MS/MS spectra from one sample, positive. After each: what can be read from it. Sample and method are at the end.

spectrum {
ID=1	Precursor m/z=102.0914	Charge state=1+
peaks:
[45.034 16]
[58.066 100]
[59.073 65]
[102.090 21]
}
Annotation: Best structure, with high confidence: Glycine betaine aldehyde, C[N+](C)(C)CC=O (C5H12NO, [M]+).
Ranked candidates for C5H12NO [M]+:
Glycine betaine aldehyde, C[N+](C)(C)CC=O 94%
something else 6%
Peaks:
m/z 45.034 C2H5O+ (C3H7N lost)
m/z 58.066 C3H8N+ dimethyliminium
m/z 102.090 C5H12NO+ (precursor)

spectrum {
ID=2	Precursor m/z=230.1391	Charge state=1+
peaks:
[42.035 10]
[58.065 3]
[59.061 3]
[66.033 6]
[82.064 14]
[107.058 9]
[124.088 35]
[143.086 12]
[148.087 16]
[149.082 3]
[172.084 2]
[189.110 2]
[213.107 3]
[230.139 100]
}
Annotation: The ion is C12H16N5+. Class: Diazines.
Peaks:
m/z 58.065 C3H8N+
m/z 59.061 C2H7N2+
m/z 66.033 C4H4N+
m/z 82.064 C5H8N+
m/z 124.088 C6H10N3+
m/z 148.087 C8H10N3+ (C4H6N2 lost)
m/z 149.082 C7H9N4+ (C5H7N lost)
m/z 230.139 C12H16N5+ (precursor)

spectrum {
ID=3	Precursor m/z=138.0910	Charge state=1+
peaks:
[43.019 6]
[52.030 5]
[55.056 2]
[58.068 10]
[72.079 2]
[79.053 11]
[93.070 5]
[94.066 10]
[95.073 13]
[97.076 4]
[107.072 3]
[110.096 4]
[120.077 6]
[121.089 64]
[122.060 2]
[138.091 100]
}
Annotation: Ion C8H12NO+, likely [M+H]+ of C8H11NO; structure open.
Ranked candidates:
2,4,6-Trimethylpyridine 1-oxide, Cc1cc(C)[n+]([O-])c(C)c1 as [M+H]+ 25%
1-hydroxy-2,4,5-trimethylpyridin-1-ium, Cc1cc(C)[n+](O)cc1C as [M]+ 13%
1-hydroxy-2,3,6-trimethylpyridin-1-ium, Cc1ccc(C)[n+](O)c1C as [M]+ 9%
1-hydroxy-2,3,4-trimethylpyridin-1-ium, Cc1cc[n+](O)c(C)c1C as [M]+ 7%
2,3,5-trimethyl-1-oxidopyridin-1-ium, Cc1cc(C)c(C)[n+]([O-])c1 as [M+H]+ 4%
something else 42%
Peaks:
m/z 93.070 C7H9+ (CH3NO lost)
m/z 94.066 C6H8N+ (C2H4O lost)
m/z 110.096 C7H12N+ (CO lost)
m/z 121.089 C8H11N+•
m/z 138.091 C8H12NO+ (precursor)

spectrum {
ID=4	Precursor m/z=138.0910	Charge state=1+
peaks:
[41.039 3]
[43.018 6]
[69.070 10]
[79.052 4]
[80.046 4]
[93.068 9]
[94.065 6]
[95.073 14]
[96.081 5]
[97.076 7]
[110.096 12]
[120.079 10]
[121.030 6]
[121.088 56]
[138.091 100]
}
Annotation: Ion C8H12NO+, likely [M+H]+ of C8H11NO; structure open.
Ranked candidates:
2,4,6-Trimethylpyridine 1-oxide, Cc1cc(C)[n+]([O-])c(C)c1 as [M+H]+ 25%
1-hydroxy-2,4,5-trimethylpyridin-1-ium, Cc1cc(C)[n+](O)cc1C as [M]+ 13%
1-hydroxy-2,3,6-trimethylpyridin-1-ium, Cc1ccc(C)[n+](O)c1C as [M]+ 9%
1-hydroxy-2,3,4-trimethylpyridin-1-ium, Cc1cc[n+](O)c(C)c1C as [M]+ 7%
2,3,5-trimethyl-1-oxidopyridin-1-ium, Cc1cc(C)c(C)[n+]([O-])c1 as [M+H]+ 4%
something else 42%
Peaks:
m/z 41.039 C3H5+ (C5H7NO lost)
m/z 43.018 C2H3O+ (C6H9N lost)
m/z 69.070 C5H9+ (C3H3NO lost)
m/z 94.065 C6H8N+ (C2H4O lost)
m/z 96.081 C6H10N+ (C2H2O lost)
m/z 110.096 C7H12N+ (CO lost)
m/z 121.088 C8H11N+•
m/z 138.091 C8H12NO+ (precursor)

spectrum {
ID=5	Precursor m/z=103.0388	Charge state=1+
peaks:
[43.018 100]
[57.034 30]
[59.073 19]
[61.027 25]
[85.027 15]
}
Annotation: The ion is C4H7O3+.
Peaks:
m/z 43.018 C2H3O+ (C2H4O2 lost)
m/z 57.034 C3H5O+ (CH2O2 lost)
m/z 61.027 C2H5O2+ (C2H2O lost)

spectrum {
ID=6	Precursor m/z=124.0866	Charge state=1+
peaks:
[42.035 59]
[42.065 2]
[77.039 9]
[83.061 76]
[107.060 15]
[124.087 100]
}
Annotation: The ion is C6H10N3+.
Peaks:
m/z 83.061 C4H7N2+ (C2H3N lost)
m/z 107.060 C6H7N2+ (NH3 lost)
m/z 124.087 C6H10N3+ (precursor)

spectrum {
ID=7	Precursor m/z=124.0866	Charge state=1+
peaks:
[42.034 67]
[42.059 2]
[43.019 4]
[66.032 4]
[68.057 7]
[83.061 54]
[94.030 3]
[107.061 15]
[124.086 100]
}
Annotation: The ion is C6H10N3+.
Peaks:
m/z 42.034 C2H4N+ (C4H6N2 lost)
m/z 83.061 C4H7N2+ (C2H3N lost)
m/z 107.061 C6H7N2+ (NH3 lost)
m/z 124.086 C6H10N3+ (precursor)

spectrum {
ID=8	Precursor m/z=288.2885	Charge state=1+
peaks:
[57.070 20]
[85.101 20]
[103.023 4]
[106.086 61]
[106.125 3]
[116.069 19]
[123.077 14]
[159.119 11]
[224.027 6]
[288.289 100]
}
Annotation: The ion is C17H38NO2+.
Ranked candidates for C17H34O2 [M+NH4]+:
Methyl hexadecanoate, CCCCCCCCCCCCCCCC(=O)OC 30%
FA 17:0, CCCCCCCCCCCCCCCCC(=O)O 5%
something else 65%
Peaks:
m/z 57.070 C4H9+
m/z 85.101 C6H13+
m/z 106.086 C4H12NO2+
m/z 288.289 C17H38NO2+ (precursor)

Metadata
Organism: Homo sapiens
Mass spectrometer: 6545 Q-TOF LC/MS
Study: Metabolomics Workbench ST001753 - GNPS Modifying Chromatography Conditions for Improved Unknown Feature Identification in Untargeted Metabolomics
